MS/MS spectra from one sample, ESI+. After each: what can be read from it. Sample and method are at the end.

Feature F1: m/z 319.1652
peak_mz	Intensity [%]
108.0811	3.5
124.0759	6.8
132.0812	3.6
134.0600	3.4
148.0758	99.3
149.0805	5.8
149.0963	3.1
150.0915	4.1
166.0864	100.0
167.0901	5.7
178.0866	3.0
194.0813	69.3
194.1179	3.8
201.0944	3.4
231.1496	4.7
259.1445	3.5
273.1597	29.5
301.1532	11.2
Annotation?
C17H23N2O4+; most likely C17H22N2O4 as [M+H]+. No structure assigned. Confidence 0.85. Observed at 217 s.
Annotated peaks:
- 273.1597 C16H21N2O2+ loss of CH2O2
- 231.1496 C14H19N2O+ loss of C3H4O3
- 194.0813 C10H12NO3+
- 166.0864 C9H12NO2+
- 150.0915 C9H12NO+
- 148.0758 C9H10NO+
- 124.0759 C7H10NO+

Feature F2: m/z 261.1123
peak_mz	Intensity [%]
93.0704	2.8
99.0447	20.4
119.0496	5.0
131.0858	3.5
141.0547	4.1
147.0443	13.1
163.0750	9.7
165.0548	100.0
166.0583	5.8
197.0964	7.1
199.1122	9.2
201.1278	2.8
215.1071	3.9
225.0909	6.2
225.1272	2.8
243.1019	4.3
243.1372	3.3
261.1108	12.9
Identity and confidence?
Composition C15H17O4+; not identified further. Confidence 1.00. Observed at 203 s.
Annotated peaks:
- 261.1108 precursor
- 243.1019 C15H15O3+ loss of H2O
- 225.0909 C15H13O2+ loss of 2 H2O
- 199.1122 C14H15O+ loss of CH2O3
- 197.0964 C14H13O+ loss of CH2O2 + H2O
- 165.0548 C9H9O3+ loss of C6H8O
- 163.0750 C10H11O2+ loss of C5H6O2
- 147.0443 C9H7O2+
- 141.0547 C7H9O3+
- 119.0496 C8H7O+
- 99.0447 C5H7O2+

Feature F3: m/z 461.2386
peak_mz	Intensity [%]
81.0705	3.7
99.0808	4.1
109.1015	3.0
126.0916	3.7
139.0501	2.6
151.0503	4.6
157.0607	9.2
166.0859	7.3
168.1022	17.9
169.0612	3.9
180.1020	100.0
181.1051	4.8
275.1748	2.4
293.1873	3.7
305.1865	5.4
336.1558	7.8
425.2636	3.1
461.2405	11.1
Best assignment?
Unknown. Observed at 206 s.

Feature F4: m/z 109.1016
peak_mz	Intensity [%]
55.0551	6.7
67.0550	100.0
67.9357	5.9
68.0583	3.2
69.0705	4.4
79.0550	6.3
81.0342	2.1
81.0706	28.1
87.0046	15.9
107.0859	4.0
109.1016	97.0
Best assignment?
Composition C8H13+; not identified further. Confidence 1.00. Observed at 190 s.
Annotated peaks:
- 109.1016 precursor
- 81.0706 C6H9+ loss of C2H4
- 79.0550 C6H7+ loss of C2H6
- 69.0705 C5H9+ loss of C3H4
- 67.0550 C5H7+ loss of C3H6
- 55.0551 C4H7+ loss of C4H6

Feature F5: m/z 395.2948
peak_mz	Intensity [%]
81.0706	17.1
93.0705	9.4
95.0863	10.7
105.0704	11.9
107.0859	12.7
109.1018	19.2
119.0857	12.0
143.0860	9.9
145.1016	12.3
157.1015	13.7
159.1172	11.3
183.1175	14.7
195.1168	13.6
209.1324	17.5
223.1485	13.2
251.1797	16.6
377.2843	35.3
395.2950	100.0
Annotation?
The ion is best explained as C27H39O2+. Observed at 202 s.
Annotated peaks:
- 395.2950 precursor
- 377.2843 C27H37O+ loss of H2O
- 251.1797 C19H23+
- 223.1485 C17H19+
- 209.1324 C16H17+
- 195.1168 C15H15+
- 183.1175 C14H15+
- 159.1172 C12H15+
- 157.1015 C12H13+
- 145.1016 C11H13+
- 143.0860 C11H11+
- 119.0857 C9H11+
- 109.1018 C8H13+
- 107.0859 C8H11+
- 105.0704 C8H9+
- 95.0863 C7H11+
- 93.0705 C7H9+
- 81.0706 C6H9+

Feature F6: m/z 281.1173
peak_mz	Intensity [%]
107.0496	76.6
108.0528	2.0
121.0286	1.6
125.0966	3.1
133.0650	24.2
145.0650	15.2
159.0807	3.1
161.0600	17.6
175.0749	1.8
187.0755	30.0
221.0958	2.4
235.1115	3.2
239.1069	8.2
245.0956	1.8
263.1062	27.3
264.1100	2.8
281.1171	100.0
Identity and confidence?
Composition C18H17O3+; not identified further. Confidence 1.00. Observed at 195 s.
Annotated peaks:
- 281.1171 precursor
- 263.1062 C18H15O2+ loss of H2O
- 239.1069 C16H15O2+ loss of C2H2O
- 235.1115 C17H15O+ loss of CH2O2
- 187.0755 C12H11O2+ loss of C6H6O
- 161.0600 C10H9O2+
- 159.0807 C11H11O+
- 145.0650 C10H9O+
- 133.0650 C9H9O+
- 107.0496 C7H7O+

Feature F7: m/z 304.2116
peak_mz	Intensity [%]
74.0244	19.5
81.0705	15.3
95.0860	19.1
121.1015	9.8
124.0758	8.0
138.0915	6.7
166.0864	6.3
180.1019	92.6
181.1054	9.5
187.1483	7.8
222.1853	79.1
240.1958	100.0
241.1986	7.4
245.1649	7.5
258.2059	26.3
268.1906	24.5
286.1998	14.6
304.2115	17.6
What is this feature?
C15H30NO5+; most likely C15H29NO5 as [M+H]+. No structure assigned. Class: Carboxylic acids and derivatives. Confidence 0.97. Observed at 214 s.
Annotated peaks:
- 304.2115 precursor
- 268.1906 C15H26NO3+ loss of 2 H2O
- 258.2059 C14H28NO3+ loss of CH2O2
- 240.1958 C14H26NO2+ loss of CH2O2 + H2O
- 222.1853 C14H24NO+ loss of CH6O4
- 187.1483 C14H19+
- 166.0864 C9H12NO2+
- 138.0915 C8H12NO+
- 124.0758 C7H10NO+
- 121.1015 C9H13+
- 95.0860 C7H11+
- 81.0705 C6H9+
- 74.0244 C2H4NO2+

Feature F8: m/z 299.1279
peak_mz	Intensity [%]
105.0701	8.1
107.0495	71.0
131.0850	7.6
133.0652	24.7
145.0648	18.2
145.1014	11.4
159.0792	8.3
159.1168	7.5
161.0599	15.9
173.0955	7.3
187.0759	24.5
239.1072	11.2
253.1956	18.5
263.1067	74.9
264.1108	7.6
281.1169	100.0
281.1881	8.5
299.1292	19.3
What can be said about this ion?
Level 3: C18H18O4 | [M+H]+ | Enterolactone or isomer | C(c1cccc(O)c1)C1C(=O)OCC1Cc1cccc(O)c1. Belongs to Lignans, neolignans and related compounds / Furanoid lignans. Observed at 195 s.
Annotated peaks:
- 299.1292 precursor
- 281.1169 C18H17O3+ loss of H2O
- 263.1067 C18H15O2+ loss of 2 H2O
- 239.1072 C16H15O2+ loss of C2H4O2
- 187.0759 C12H11O2+
- 161.0599 C10H9O2+
- 145.0648 C10H9O+
- 133.0652 C9H9O+
- 107.0495 C7H7O+

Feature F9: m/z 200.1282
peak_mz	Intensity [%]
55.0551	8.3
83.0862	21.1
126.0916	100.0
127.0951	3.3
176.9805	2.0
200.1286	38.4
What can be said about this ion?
C10H18NO3+; most likely C10H17NO3 as [M+H]+. No structure assigned. Confidence 0.96. Observed at 198 s.
Annotated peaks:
- 200.1286 precursor
- 126.0916 C7H12NO+ loss of C3H6O2
- 83.0862 C6H11+
- 55.0551 C4H7+

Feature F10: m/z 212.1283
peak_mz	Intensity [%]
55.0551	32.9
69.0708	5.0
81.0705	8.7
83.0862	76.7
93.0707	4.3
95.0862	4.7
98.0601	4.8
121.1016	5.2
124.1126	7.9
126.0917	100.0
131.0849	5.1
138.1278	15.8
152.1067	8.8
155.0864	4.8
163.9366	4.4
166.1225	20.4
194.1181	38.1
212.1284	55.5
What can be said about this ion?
C11H18NO3+; most likely C11H17NO3 as [M+H]+. No structure assigned. Confidence 0.85. Observed at 199 s.
Annotated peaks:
- 212.1284 precursor
- 194.1181 C11H16NO2+ loss of H2O
- 166.1225 C10H16NO+ loss of CH2O2
- 152.1067 C9H14NO+ loss of C2H4O2
- 138.1278 C9H16N+ loss of C2H2O3
- 131.0849 C10H11+ loss of CH7NO3
- 126.0917 C7H12NO+ loss of C4H6O2
- 124.1126 C8H14N+ loss of C3H4O3
- 121.1016 C9H13+ loss of C2H5NO3
- 98.0601 C5H8NO+
- 95.0862 C7H11+
- 93.0707 C7H9+
- 83.0862 C6H11+
- 81.0705 C6H9+
- 69.0708 C5H9+
- 55.0551 C4H7+

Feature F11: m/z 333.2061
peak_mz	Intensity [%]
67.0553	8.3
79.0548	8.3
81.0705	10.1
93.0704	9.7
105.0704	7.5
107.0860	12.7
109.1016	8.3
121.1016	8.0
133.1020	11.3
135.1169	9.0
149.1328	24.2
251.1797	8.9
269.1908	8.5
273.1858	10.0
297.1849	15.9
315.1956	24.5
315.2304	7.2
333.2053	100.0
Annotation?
Composition C20H29O4+; not identified further. Confidence 0.99. Observed at 187 s.
Annotated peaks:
- 333.2053 precursor
- 315.1956 C20H27O3+ loss of H2O
- 297.1849 C20H25O2+ loss of 2 H2O
- 273.1858 C18H25O2+ loss of C2H4O2
- 269.1908 C19H25O+ loss of CH2O2 + H2O
- 251.1797 C19H23+ loss of CH6O4
- 149.1328 C11H17+
- 135.1169 C10H15+
- 133.1020 C10H13+
- 121.1016 C9H13+
- 109.1016 C8H13+
- 107.0860 C8H11+
- 105.0704 C8H9+
- 93.0704 C7H9+
- 81.0705 C6H9+
- 79.0548 C6H7+
- 67.0553 C5H7+

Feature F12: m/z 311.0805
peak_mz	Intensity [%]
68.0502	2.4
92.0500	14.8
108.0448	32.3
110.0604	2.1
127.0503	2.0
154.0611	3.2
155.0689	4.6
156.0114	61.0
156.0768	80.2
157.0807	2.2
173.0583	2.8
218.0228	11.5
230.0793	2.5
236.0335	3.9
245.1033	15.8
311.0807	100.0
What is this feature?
Neutral formula C12H14N4O4S ([M+H]+); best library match Sulfadimethoxine, SMILES COc1cc(NS(=O)(=O)c2ccc(N)cc2)nc(OC)n1. The isomer Sulfadoxine (COc1ncnc(NS(=O)(=O)c2ccc(N)cc2)c1OC) fits about as well. Class: Benzene and substituted derivatives. Observed at 217 s.
Annotated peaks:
- 311.0807 precursor
- 245.1033 C12H13N4O2+ loss of H2O2S
- 218.0228 C6H8N3O4S+ loss of C6H7N
- 156.0768 C6H10N3O2+
- 156.0114 C6H6NO2S+
- 154.0611 C6H8N3O2+
- 127.0503 C5H7N2O2+
- 110.0604 C6H8NO+
- 108.0448 C6H6NO+
- 92.0500 C6H6N+

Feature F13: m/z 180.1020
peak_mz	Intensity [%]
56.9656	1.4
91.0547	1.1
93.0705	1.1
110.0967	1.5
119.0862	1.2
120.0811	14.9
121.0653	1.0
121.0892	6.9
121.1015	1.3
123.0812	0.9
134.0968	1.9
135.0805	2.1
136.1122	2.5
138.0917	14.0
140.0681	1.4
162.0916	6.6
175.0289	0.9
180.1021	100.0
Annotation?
Composition C10H14NO2+; not identified further. Confidence 0.99. Observed at 188 s.
Annotated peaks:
- 180.1021 precursor
- 162.0916 C10H12NO+ loss of H2O
- 138.0917 C8H12NO+ loss of C2H2O
- 136.1122 C9H14N+ loss of CO2
- 135.0805 C9H11O+ loss of CH3NO
- 134.0968 C9H12N+ loss of CH2O2
- 123.0812 C8H11O+ loss of C2H3NO
- 121.1015 C9H13+ loss of CHNO2
- 121.0892 C8H11N+•
- 121.0653 C8H9O+ loss of C2H5NO
- 120.0811 C8H10N+ loss of C2H4O2
- 119.0862 C9H11+ loss of CH3NO2
- 110.0967 C7H12N+ loss of C3H2O2
- 93.0705 C7H9+ loss of C3H5NO2
- 91.0547 C7H7+ loss of C3H7NO2

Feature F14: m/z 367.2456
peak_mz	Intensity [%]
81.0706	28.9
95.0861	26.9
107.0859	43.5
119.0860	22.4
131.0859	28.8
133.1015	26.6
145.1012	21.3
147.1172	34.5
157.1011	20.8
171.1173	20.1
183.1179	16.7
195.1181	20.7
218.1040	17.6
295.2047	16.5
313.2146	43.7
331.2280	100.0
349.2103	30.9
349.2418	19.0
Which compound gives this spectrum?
C21H35O5+; most likely C21H34O5 as [M+H]+. No structure assigned. Class: Steroids and steroid derivatives. Confidence 0.91. Observed at 210 s.
Annotated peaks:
- 331.2280 C21H31O3+ loss of 2 H2O
- 195.1181 C15H15+
- 183.1179 C14H15+
- 171.1173 C13H15+
- 157.1011 C12H13+
- 147.1172 C11H15+
- 145.1012 C11H13+
- 133.1015 C10H13+
- 131.0859 C10H11+
- 119.0860 C9H11+
- 107.0859 C8H11+
- 95.0861 C7H11+
- 81.0706 C6H9+
Candidates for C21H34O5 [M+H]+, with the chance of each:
- Cortolone, CC12CCC(O)CC1CCC1C2C(=O)CC2(C)C1CCC2(O)C(O)CO, p=18%
- CC12CC(=O)C3C(CCC4C(O)C(O)CCC43C)C1CCC2C(O)CO (in silico), p=3%
- not listed, p=79%

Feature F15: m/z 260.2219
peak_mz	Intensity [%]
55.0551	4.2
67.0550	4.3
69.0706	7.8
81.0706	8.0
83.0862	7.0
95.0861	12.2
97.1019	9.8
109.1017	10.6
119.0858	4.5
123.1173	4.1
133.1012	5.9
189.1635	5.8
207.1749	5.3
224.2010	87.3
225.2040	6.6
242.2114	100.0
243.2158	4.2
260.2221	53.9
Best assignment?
C14H30NO3+; most likely C14H29NO3 as [M+H]+. No structure assigned. Class: Fatty Acyls. Confidence 0.99. Observed at 213 s.
Annotated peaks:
- 260.2221 precursor
- 242.2114 C14H28NO2+ loss of H2O
- 224.2010 C14H26NO+ loss of 2 H2O
- 207.1749 C14H23O+ loss of 2 H2O + NH3
- 189.1635 C14H21+ loss of H9NO3
- 133.1012 C10H13+
- 123.1173 C9H15+
- 119.0858 C9H11+
- 109.1017 C8H13+
- 97.1019 C7H13+
- 95.0861 C7H11+
- 83.0862 C6H11+
- 81.0706 C6H9+
- 69.0706 C5H9+
- 67.0550 C5H7+
- 55.0551 C4H7+

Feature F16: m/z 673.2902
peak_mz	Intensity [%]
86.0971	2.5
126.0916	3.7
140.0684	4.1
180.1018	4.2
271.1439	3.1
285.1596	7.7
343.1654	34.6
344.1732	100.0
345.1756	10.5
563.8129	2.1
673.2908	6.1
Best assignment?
Unassigned. Observed at 203 s.

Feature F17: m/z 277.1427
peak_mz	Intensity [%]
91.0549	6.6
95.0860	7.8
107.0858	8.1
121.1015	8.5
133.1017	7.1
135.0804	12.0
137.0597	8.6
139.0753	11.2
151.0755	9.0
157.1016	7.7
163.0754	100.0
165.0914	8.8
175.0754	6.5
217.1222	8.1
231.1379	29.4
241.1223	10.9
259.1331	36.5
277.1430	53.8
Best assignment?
C16H21O4+; most likely C16H20O4 as [M+H]+. No structure assigned. Confidence 0.72. Observed at 215 s.
Annotated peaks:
- 277.1430 precursor
- 259.1331 C16H19O3+ loss of H2O
- 241.1223 C16H17O2+ loss of 2 H2O
- 231.1379 C15H19O2+ loss of CH2O2
- 217.1222 C14H17O2+ loss of C2H4O2
- 175.0754 C11H11O2+
- 165.0914 C10H13O2+
- 163.0754 C10H11O2+
- 157.1016 C12H13+
- 151.0755 C9H11O2+
- 139.0753 C8H11O2+
- 137.0597 C8H9O2+
- 135.0804 C9H11O+
- 133.1017 C10H13+
- 121.1015 C9H13+
- 107.0858 C8H11+
- 95.0860 C7H11+
- 91.0549 C7H7+
Candidates, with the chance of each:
- CC(=CCC1=C(C)C(=O)C(C)=C(C)C1=O)CCC(=O)O as [M+H]+, p=32%
- CC1=C(C)C(=O)C(CCC2(C)CCC(=O)O2)=C(C)C1=O as [M+H]+, p=14%
- Tocopheronic acid, CC1=C(C)C(=O)C(CCC(C)(O)CCC(=O)O)=C(C)C1=O as [M+H-H2O]+, p=7%
- not listed, p=47%

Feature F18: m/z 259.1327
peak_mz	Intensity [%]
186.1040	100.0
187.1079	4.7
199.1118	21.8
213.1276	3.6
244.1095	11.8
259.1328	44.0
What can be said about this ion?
Composition C16H19O3+; not identified further. Confidence 0.99. Observed at 209 s.
Annotated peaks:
- 259.1328 precursor
- 244.1095 C15H16O3+•
- 199.1118 C14H15O+ loss of C2H4O2
- 186.1040 C13H14O+•

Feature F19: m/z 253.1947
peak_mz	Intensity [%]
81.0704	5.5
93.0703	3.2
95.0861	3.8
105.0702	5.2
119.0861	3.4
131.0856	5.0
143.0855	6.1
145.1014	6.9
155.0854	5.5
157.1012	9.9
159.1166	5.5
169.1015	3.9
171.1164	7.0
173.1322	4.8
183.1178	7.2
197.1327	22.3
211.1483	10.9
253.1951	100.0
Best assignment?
Composition C19H25+; not identified further. Confidence 1.00. Observed at 208 s.
Annotated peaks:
- 253.1951 precursor
- 211.1483 C16H19+ loss of C3H6
- 197.1327 C15H17+ loss of C4H8
- 183.1178 C14H15+ loss of C5H10
- 173.1322 C13H17+ loss of C6H8
- 171.1164 C13H15+ loss of C6H10
- 169.1015 C13H13+ loss of C6H12
- 159.1166 C12H15+ loss of C7H10
- 157.1012 C12H13+ loss of C7H12
- 155.0854 C12H11+ loss of C7H14
- 145.1014 C11H13+
- 143.0855 C11H11+
- 131.0856 C10H11+
- 119.0861 C9H11+
- 105.0702 C8H9+
- 95.0861 C7H11+
- 93.0703 C7H9+
- 81.0704 C6H9+

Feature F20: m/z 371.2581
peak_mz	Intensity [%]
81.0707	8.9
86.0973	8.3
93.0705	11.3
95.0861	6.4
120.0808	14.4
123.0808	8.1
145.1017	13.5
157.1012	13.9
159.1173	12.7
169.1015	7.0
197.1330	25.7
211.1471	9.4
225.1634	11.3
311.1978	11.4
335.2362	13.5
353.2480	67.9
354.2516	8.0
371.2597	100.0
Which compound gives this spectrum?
The ion is best explained as C24H35O3+. Observed at 190 s.
Annotated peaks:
- 371.2597 precursor
- 353.2480 C24H33O2+ loss of H2O
- 225.1634 C17H21+
- 197.1330 C15H17+
- 169.1015 C13H13+
- 159.1173 C12H15+
- 157.1012 C12H13+
- 145.1017 C11H13+
- 123.0808 C8H11O+
- 95.0861 C7H11+
- 93.0705 C7H9+
- 81.0707 C6H9+

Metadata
Species: Rattus norvegicus
Acquired on: Q Exactive
Study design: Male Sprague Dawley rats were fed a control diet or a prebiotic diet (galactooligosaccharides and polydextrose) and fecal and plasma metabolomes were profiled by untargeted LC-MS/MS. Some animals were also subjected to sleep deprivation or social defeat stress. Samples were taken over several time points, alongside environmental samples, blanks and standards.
This injection: extract: methanol-water methanol-water (1:1); material: feces; sleep: ad libitum; strain: Sprague Dawley; treatment: prebiotic diet (GOS and polydextrose); time: time point 4; method: C18 reverse phase, positive mode, Q Exactive; latitude and longitude as deposited: 42.06 N, 87.67 W
Study: ONR Primary - Stool and Plasma
